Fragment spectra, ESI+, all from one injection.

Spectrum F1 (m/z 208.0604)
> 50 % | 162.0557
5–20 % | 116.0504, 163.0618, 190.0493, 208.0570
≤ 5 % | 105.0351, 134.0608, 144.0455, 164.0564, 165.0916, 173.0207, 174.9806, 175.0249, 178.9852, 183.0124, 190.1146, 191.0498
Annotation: C10H10NO4+; most likely C10H9NO4 as [M+H]+. No structure assigned. RT = 1.6 min.
Candidates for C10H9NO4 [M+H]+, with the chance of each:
- 0.08 2-(6-hydroxy-2-oxo-1,3-dihydroindol-3-yl)acetic acid, O=C(O)CC1C(=O)Nc2cc(O)ccc21
- 0.07 2-(7-hydroxy-2-oxo-1,3-dihydroindol-3-yl)acetic acid, O=C(O)CC1C(=O)Nc2c(O)cccc21
- 0.05 2-(5-hydroxy-2-oxo-1,3-dihydroindol-3-yl)acetic acid, O=C(O)CC1C(=O)Nc2ccc(O)cc21 (in silico)
- 0.80 not listed

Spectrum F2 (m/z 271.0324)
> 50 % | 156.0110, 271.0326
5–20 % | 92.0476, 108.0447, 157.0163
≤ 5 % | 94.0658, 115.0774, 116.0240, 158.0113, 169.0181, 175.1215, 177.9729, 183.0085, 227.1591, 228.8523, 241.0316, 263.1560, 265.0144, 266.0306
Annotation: [M+H]+ of sulfamethizole (C9H10N4O2S2); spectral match. Cc1nnc(NS(=O)(=O)c2ccc(N)cc2)s1. Belongs to Benzenoids / Benzene and substituted derivatives. RT = 2.2 min

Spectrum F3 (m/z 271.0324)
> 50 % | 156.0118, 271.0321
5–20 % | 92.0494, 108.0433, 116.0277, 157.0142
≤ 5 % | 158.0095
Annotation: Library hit: sulfamethizole; C9H10N4O2S2; [M+H]+; Cc1nnc(NS(=O)(=O)c2ccc(N)cc2)s1. (Benzenoids / Benzene and substituted derivatives). RT = 2.2 min

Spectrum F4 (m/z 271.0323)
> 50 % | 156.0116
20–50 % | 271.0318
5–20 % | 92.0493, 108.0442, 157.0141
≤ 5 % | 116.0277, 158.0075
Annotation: [M+H]+ of sulfamethizole (C9H10N4O2S2); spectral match. S(=O)(=O)(Nc1nnc(C)s1)c1ccc(N)cc1 Stereochemistry is not determined. Class: Benzene and substituted derivatives. RT = 2.2 min

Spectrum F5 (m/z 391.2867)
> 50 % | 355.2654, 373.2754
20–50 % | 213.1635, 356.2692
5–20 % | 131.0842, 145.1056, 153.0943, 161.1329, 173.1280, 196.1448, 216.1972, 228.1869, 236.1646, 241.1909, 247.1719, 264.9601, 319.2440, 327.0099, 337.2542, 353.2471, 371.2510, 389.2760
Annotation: Ion formula C24H39O4+; adduct and structure open. Class: Steroids and steroid derivatives. RT = 3.9 min

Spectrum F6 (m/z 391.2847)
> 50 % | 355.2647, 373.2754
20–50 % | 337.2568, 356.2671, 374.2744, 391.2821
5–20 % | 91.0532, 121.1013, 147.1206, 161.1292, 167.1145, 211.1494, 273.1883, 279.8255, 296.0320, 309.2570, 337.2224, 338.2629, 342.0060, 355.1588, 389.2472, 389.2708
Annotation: Ion formula C24H39O4+; adduct and structure open. Class: Steroids and steroid derivatives. RT = 4.0 min

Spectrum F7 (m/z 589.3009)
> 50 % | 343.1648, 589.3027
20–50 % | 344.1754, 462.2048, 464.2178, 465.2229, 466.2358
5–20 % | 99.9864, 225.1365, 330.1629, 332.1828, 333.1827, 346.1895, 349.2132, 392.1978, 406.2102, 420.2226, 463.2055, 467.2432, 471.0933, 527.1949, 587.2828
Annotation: C33H41N4O6+; most likely C33H40N4O6 as [M+H]+. No structure assigned. Class: Tetrapyrroles and derivatives. RT = 4.1 min.
Candidates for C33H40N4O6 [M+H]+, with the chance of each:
- 0.50 C=CC1=C(C)C(CC2=NC(=Cc3[nH]c(CC4NC(=O)C(C)=C4CC)c(C)c3CCC(=O)O)C(CCC(=O)O)=C2C)NC1=O
- 0.50 not listed

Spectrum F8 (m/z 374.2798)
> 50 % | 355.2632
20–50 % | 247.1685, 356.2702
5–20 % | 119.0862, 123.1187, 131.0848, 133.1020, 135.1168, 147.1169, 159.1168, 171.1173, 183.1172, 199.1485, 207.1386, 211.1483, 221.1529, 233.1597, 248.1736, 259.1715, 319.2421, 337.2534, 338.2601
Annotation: Precursor ion composition C22H36N3O2+; no structure assigned. RT = 4.2 min

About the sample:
Sample origin: Homo sapiens
MS platform: impact
Preparation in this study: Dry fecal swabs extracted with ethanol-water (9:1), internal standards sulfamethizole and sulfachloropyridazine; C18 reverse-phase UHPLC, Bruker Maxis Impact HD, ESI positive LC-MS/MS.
Time: day 24
Clinical group: healthy
Material: feces
Method: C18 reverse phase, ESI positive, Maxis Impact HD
Extract: ethanol-water (9:1)
Project: Malawi Legume Study
